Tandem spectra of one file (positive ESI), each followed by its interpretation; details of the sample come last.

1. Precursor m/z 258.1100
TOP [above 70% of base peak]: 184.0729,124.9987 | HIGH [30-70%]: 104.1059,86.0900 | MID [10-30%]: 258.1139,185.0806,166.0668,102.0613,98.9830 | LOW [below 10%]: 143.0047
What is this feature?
Composition C8H21NO6P+; not identified further. Class: Glycerophospholipids. Observed at 0.3 min.
Peak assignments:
- 184.0729: C5H15NO4P+
- 124.9987: C2H6O4P+
- 104.1059: C5H14NO+
- 98.9830: H4O4P+

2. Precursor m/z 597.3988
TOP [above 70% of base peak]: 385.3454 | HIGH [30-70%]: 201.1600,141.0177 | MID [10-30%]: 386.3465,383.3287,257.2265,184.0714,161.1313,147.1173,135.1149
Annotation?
Composition C33H57O9+; not identified further. Observed at 3.3 min.
Peak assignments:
- 385.3454: C27H45O+
- 383.3287: C27H43O+
- 257.2265: C19H29+
- 184.0714: C9H12O4+•
- 161.1313: C12H17+
- 141.0177: C6H5O4+

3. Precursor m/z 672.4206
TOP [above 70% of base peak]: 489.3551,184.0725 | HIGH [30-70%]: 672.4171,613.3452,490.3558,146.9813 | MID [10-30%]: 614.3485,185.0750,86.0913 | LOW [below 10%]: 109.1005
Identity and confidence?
Composition C33H64NNaO9P+; not identified further. Observed at 4.9 min.
Peak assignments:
- 672.4171: C33H64NNaO9P+ (precursor)
- 613.3452: C30H55NaO9P+
- 146.9813: C2H5NaO4P+
- 109.1005: C8H13+

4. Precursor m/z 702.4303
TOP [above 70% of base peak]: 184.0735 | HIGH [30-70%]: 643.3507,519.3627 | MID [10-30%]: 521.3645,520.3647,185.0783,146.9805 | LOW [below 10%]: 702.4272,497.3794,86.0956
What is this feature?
Composition C34H66NNaO10P+; not identified further. Observed at 5.2 min.
Peak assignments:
- 702.4272: C34H66NNaO10P+ (precursor)
- 146.9805: C2H5NaO4P+
- 86.0956: C5H12N+

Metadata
Species: Mus musculus
Instrument: impact
Study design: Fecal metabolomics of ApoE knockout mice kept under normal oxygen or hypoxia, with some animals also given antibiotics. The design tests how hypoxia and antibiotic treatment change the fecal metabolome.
Genotype: ApoE knockout
Material: feces
Study: ApoE-Knockout Mice Hypoxia Antibiotics
